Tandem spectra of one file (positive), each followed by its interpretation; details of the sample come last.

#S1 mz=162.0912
(162.0910,1000) [C10H12NO+ precursor], (120.0811,280) [C8H10N+], (134.0961,97) [C9H12N+], (106.0734,80), (144.0804,60) [C10H10N+], (147.0672,51) [C9H9NO+•], (134.1048,49), (134.0602,41) [C8H8NO+], (105.0703,40) [C8H9+], (117.0701,38) [C9H9+], (91.0548,37) [C7H7+], (106.0653,29) [C7H8N+], (118.0655,29) [C8H8N+], (119.0741,25), (145.0649,23) [C10H9O+], (80.0501,21) [C5H6N+], (92.0581,20), (95.0495,16) [C6H7O+]
Interpretation: Composition C10H12NO+; not identified further. Observed at 8.9 min.

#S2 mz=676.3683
(123.0807,1000) [C8H11O+], (91.0548,445) [C7H7+], (135.0805,441) [C9H11O+], (97.0289,340) [C5H5O2+], (121.1014,333) [C9H13+], (93.0704,332) [C7H9+], (327.1590,331) [C20H23O4+], (95.0496,284) [C6H7O+], (119.0858,266) [C9H11+], (147.0805,240) [C10H11O+], (105.0702,234) [C8H9+], (141.0547,203) [C7H9O3+], (161.0961,200) [C11H13O+], (109.0651,190) [C7H9O+], (147.0440,176) [C9H7O2+], (145.1013,150) [C11H13+], (79.0549,150) [C6H7+], (119.0494,147) [C8H7O+]
Interpretation: Composition C36H54NO11+; not identified further. Observed at 9.2 min.

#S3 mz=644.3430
(123.0807,1000) [C8H11O+], (121.1015,969) [C9H13+], (93.0704,541) [C7H9+], (91.0548,382) [C7H7+], (168.1021,349) [C9H14NO2+], (124.0840,275), (95.0497,273) [C6H7O+], (122.1048,230), (119.0494,164) [C8H7O+], (105.0702,148) [C8H9+], (97.0289,132) [C5H5O2+], (79.0549,131) [C6H7+], (169.1053,129), (121.0650,126) [C8H9O+], (135.0805,126) [C9H11O+], (95.0861,123) [C7H11+], (119.0858,120) [C9H11+], (149.0963,115) [C10H13O+]
Interpretation: Composition C35H50NO10+; not identified further. Observed at 9.3 min.

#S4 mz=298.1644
(133.1013,1000) [C10H13+], (161.0961,374) [C11H13O+], (105.0702,292) [C8H9+], (102.0554,275) [C4H8NO2+], (84.0450,271) [C4H6NO+], (120.0658,249) [C4H10NO3+], (280.1544,171) [C15H22NO4+], (262.1437,126) [C15H20NO3+], (135.1169,105) [C10H15+], (91.0547,83) [C7H7+], (119.0858,73) [C9H11+], (107.0858,49) [C8H11+], (172.0604,45) [C7H10NO4+], (93.0704,42) [C7H9+], (190.0709,37), (86.0970,34), (131.0857,31), (103.0394,29)
Interpretation: Composition C15H24NO5+; not identified further. Observed at 8.8 min.

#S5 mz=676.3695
(123.0806,1000) [C8H11O+], (97.0289,622) [C5H5O2+], (121.1014,574) [C9H13+], (91.0547,407) [C7H7+], (93.0704,404) [C7H9+], (141.0546,321) [C7H9O3+], (135.0805,316) [C9H11O+], (95.0496,291) [C6H7O+], (168.1021,240) [C9H14NO2+], (149.0961,199) [C10H13O+], (265.1427,196), (119.0857,175) [C9H11+], (299.1484,173), (105.0703,166) [C8H9+], (327.1589,156) [C20H23O4+], (95.0860,151) [C7H11+], (107.0859,151) [C8H11+], (131.0856,147) [C10H11+]
Interpretation: Composition C36H54NO11+; not identified further. Observed at 9.3 min.

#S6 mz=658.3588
(121.1014,1000) [C9H13+], (93.0704,500) [C7H9+], (123.0806,487) [C8H11O+], (91.0547,350) [C7H7+], (135.0804,329) [C9H11O+], (139.0391,285) [C7H7O3+], (122.1047,259), (95.0497,206) [C6H7O+], (97.0288,199) [C5H5O2+], (145.1012,193) [C11H13+], (105.0703,175) [C8H9+], (79.0549,172) [C6H7+], (131.0858,151) [C10H11+], (119.0858,144) [C9H11+], (70.0658,130) [C4H8N+], (119.0494,126) [C8H7O+], (168.1022,117) [C9H14NO2+], (140.0424,116)
Interpretation: Composition C36H52NO10+; not identified further. Observed at 9.6 min.

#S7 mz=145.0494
(99.0444,1000) [C5H7O2+], (71.0498,299) [C4H7O+], (127.0391,254) [C6H7O3+], (145.0499,251) [C6H9O4+ precursor], (97.0288,232) [C5H5O2+], (128.0495,210), (117.0700,168), (105.0701,135), (81.0340,129) [C5H5O+], (121.9663,128), (85.0289,125) [C4H5O2+], (130.0777,93), (127.0753,83), (91.0546,69), (115.0544,61), (111.0444,56), (87.0082,41) [C3H3O3+], (81.0704,41)
Interpretation: Composition C6H9O4+; not identified further. Observed at 9.1 min.

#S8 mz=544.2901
(123.0806,1000) [C8H11O+], (91.0547,291) [C7H7+], (95.0496,188) [C6H7O+], (147.0804,186) [C10H11O+], (327.1588,180) [C20H23O4+], (93.0704,169) [C7H9+], (161.0960,160) [C11H13O+], (121.1014,158) [C9H13+], (119.0857,151) [C9H11+], (314.1747,131) [C19H24NO3+], (121.0650,119) [C8H9O+], (105.0703,114) [C8H9+], (168.1020,113) [C9H14NO2+], (147.0440,109) [C9H7O2+], (79.0548,91) [C6H7+], (103.0546,87) [C8H7+], (189.0909,85) [C12H13O2+], (119.0494,83) [C8H7O+]
Interpretation: Composition C30H42NO8+; not identified further. Observed at 9.2 min.

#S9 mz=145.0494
(99.0445,1000) [C5H7O2+], (71.0499,276) [C4H7O+], (145.0496,262) [C6H9O4+ precursor], (127.0392,257) [C6H7O3+], (117.0702,183), (81.0341,130) [C5H5O+], (85.0290,122) [C4H5O2+], (121.9665,97), (105.0703,93), (115.0546,81), (130.0780,65), (91.0548,57), (87.0082,44) [C3H3O3+], (97.0289,36), (111.0444,23), (143.0856,21)
Interpretation: Composition C6H9O4+; not identified further. Observed at 8.6 min.

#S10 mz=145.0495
(99.0445,1000) [C5H7O2+], (145.0495,259) [C6H9O4+ precursor], (71.0498,253) [C4H7O+], (127.0392,247) [C6H7O3+], (117.0702,198), (121.9664,192), (105.0703,123), (81.0341,120) [C5H5O+], (85.0290,89) [C4H5O2+], (130.0780,85), (115.0545,63), (91.0547,53), (87.0082,49) [C3H3O3+], (143.0857,28), (97.0289,27)
Interpretation: Composition C6H9O4+; not identified further. Observed at 9.4 min.

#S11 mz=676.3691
(123.0807,1000) [C8H11O+], (121.1014,991) [C9H13+], (97.0289,775) [C5H5O2+], (93.0704,613) [C7H9+], (135.0806,494) [C9H11O+], (141.0547,476) [C7H9O3+], (265.1433,384) [C15H21O4+], (95.0497,361) [C6H7O+], (91.0548,340) [C7H7+], (168.1020,292) [C9H14NO2+], (676.3767,291) [C36H54NO11+ precursor], (86.0970,281) [C5H12N+], (247.1327,253) [C15H19O3+], (149.0962,229) [C10H13O+], (107.0859,212) [C8H11+], (131.0857,209) [C10H11+], (79.0549,208) [C6H7+], (105.0703,204) [C8H9+]
Interpretation: Composition C36H54NO11+; not identified further. Observed at 9.4 min.

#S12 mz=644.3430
(123.0807,1000) [C8H11O+], (121.1014,819) [C9H13+], (93.0704,504) [C7H9+], (91.0548,354) [C7H7+], (168.1021,306) [C9H14NO2+], (124.0840,300), (122.1048,255), (95.0497,220) [C6H7O+], (105.0703,144) [C8H9+], (119.0494,139) [C8H7O+], (79.0548,127) [C6H7+], (169.1051,111), (94.0737,110), (119.0858,106) [C9H11+], (137.0597,106) [C8H9O2+], (95.0861,103) [C7H11+], (92.0580,100), (163.0753,97) [C10H11O2+]
Interpretation: Composition C35H50NO10+; not identified further. Observed at 9.3 min.

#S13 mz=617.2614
(299.1389,1000) [C17H19N2O3+], (255.1128,560) [C15H15N2O2+], (301.1180,219) [C16H17N2O4+], (464.1819,180) [C25H26N3O6+], (227.1178,111) [C14H15N2O+], (271.1440,110) [C16H19N2O2+], (406.1767,108) [C23H24N3O4+], (617.2545,96) [C33H37N4O8+ precursor], (494.1923,93) [C26H28N3O7+], (283.1077,77) [C16H15N2O3+], (466.1978,73) [C25H28N3O6+], (315.1336,54) [C17H19N2O4+], (241.0968,52) [C14H13N2O2+], (216.1020,49) [C13H14NO2+], (166.0863,48) [C9H12NO2+], (243.1129,47) [C14H15N2O2+], (152.0706,44) [C8H10NO2+], (285.1226,43)
Interpretation: C33H37N4O8+; most likely C33H36N4O8 as [M+H]+. No structure assigned. Likely class: Tetrapyrroles and derivatives. Observed at 9.2 min.

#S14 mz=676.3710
(97.0289,1000) [C5H5O2+], (123.0807,858) [C8H11O+], (121.1014,690) [C9H13+], (141.0547,639) [C7H9O3+], (93.0704,527) [C7H9+], (265.1434,478) [C15H21O4+], (135.0806,454) [C9H11O+], (91.0548,372) [C7H7+], (95.0496,339) [C6H7O+], (247.1327,335) [C15H19O3+], (149.0961,277) [C10H13O+], (107.0859,233) [C8H11+], (131.0857,229) [C10H11+], (229.1222,219) [C15H17O2+], (168.1023,212) [C9H14NO2+], (676.3775,211) [C36H54NO11+ precursor], (79.0549,210) [C6H7+], (145.1013,197) [C11H13+]
Interpretation: Composition C36H54NO11+; not identified further. Observed at 9.4 min.

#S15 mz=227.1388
(111.0555,1000) [C5H7N2O+], (209.1283,967) [C11H17N2O2+], (181.1334,503) [C10H17N2O+], (227.1388,442) [C11H19N2O3+ precursor], (166.1225,242) [C10H16NO+], (123.1169,208) [C9H15+], (191.1178,196) [C11H15N2O+], (138.1277,125) [C9H16N+], (97.0400,122) [C4H5N2O+], (210.0758,106), (99.0556,74) [C4H7N2O+], (81.0704,54) [C6H9+], (93.0703,49) [C7H9+], (121.1013,44) [C9H13+], (125.0710,44) [C6H9N2O+], (95.0859,36), (164.1069,35), (113.0711,33)
Interpretation: C11H19N2O3+; most likely C11H18N2O3 as [M+H]+. No structure assigned. Observed at 8.8 min.
Ranked candidates for C11H18N2O3 [M+H]+: CC1NC(=O)NC1CC1CC1CCC(=O)O: 6%; 3-(4-butyl-3-methyl-5-oxo-1H-pyrazol-4-yl)propanoic acid, CCCCC1(CCC(=O)O)C(=O)NN=C1C: 3%; O=C(O)CCCCC1CCC2NC(=O)NC12: 3%; something else: 88%

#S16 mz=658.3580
(121.1014,1000) [C9H13+], (93.0704,568) [C7H9+], (123.0806,487) [C8H11O+], (91.0547,360) [C7H7+], (139.0390,347) [C7H7O3+], (135.0805,282) [C9H11O+], (122.1047,260), (97.0289,222) [C5H5O2+], (105.0703,202) [C8H9+], (95.0496,182) [C6H7O+], (119.0495,174) [C8H7O+], (79.0549,172) [C6H7+], (131.0858,134) [C10H11+], (70.0658,131) [C4H8N+], (145.1012,131) [C11H13+], (117.0703,121) [C9H9+], (94.0737,120), (119.0857,120) [C9H11+]
Interpretation: Composition C36H52NO10+; not identified further. Observed at 9.6 min.

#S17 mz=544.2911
(123.0806,1000) [C8H11O+], (91.0547,289) [C7H7+], (121.0650,211) [C8H9O+], (147.0804,200) [C10H11O+], (327.1588,185) [C20H23O4+], (95.0496,175) [C6H7O+], (170.0812,159) [C8H12NO3+], (93.0703,151) [C7H9+], (119.0858,144) [C9H11+], (161.0960,141) [C11H13O+], (314.1747,140) [C19H24NO3+], (121.1014,125) [C9H13+], (124.0759,120) [C7H10NO+], (168.1020,114) [C9H14NO2+], (147.0440,111) [C9H7O2+], (105.0703,102) [C8H9+], (103.0546,85) [C8H7+], (145.1012,82) [C11H13+]
Interpretation: Composition C30H42NO8+; not identified further. Observed at 9.2 min.

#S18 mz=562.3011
(123.0807,1000) [C8H11O+], (120.0811,307) [C8H10N+], (122.0603,199) [C7H8NO+], (91.0548,175) [C7H7+], (140.0706,150) [C7H10NO2+], (95.0497,142) [C6H7O+], (218.1021,128) [C9H16NO5+], (121.1014,123) [C9H13+], (86.0970,113) [C5H12N+], (93.0705,112) [C7H9+], (228.0866,107) [C10H14NO5+], (119.0858,106) [C9H11+], (562.3079,100) [C30H44NO9+ precursor], (70.0659,99) [C4H8N+], (161.0960,97) [C11H13O+], (168.1021,83) [C9H14NO2+], (147.0806,77) [C10H11O+], (147.0442,76) [C9H7O2+]
Interpretation: Composition C30H44NO9+; not identified further. Another ion of the same compound would help confirm this. Observed at 9.2 min.

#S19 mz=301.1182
(255.1127,1000) [C15H15N2O2+], (241.0971,564) [C14H13N2O2+], (283.1073,427) [C16H15N2O3+], (227.1177,240) [C14H15N2O+], (158.1176,209), (226.0735,199) [C13H10N2O2+•], (301.1161,177) [C16H17N2O4+ precursor], (240.0891,165) [C14H12N2O2+•], (227.0823,137) [C13H11N2O2+], (116.0725,128), (229.0973,120) [C13H13N2O2+], (213.1023,100) [C13H13N2O+], (86.0985,81), (212.0922,78) [C10H14NO4+], (210.0915,66) [C14H12NO+], (199.1232,55) [C13H15N2+], (112.1140,52), (225.0659,46) [C13H9N2O2+]
Interpretation: Composition C16H17N2O4+; not identified further. May be an in-source fragment of S13. Observed at 9.2 min.

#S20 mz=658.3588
(123.0807,1000) [C8H11O+], (121.1014,861) [C9H13+], (135.0806,690) [C9H11O+], (93.0704,672) [C7H9+], (91.0548,619) [C7H7+], (95.0496,409) [C6H7O+], (97.0289,365) [C5H5O2+], (119.0858,332) [C9H11+], (79.0549,295) [C6H7+], (105.0703,287) [C8H9+], (131.0856,238) [C10H11+], (147.0806,237) [C10H11O+], (107.0859,234) [C8H11+], (121.0651,233) [C8H9O+], (145.1014,225) [C11H13+], (119.0495,221) [C8H7O+], (124.0841,215), (149.0964,212) [C10H13O+]
Interpretation: Composition C36H52NO10+; not identified further. Observed at 9.3 min.

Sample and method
Source: Streptomyces cattleya
Instrument: Q Exactive
Study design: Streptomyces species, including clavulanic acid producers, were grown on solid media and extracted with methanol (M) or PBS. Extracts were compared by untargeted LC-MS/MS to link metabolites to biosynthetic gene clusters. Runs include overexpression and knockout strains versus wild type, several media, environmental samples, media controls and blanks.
Genotype: wild type
Medium: R5A
Extract: methanol
Project: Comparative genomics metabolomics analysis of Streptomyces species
Tags: Clavulanic acid, Streptomyces, Microbial metabolomics
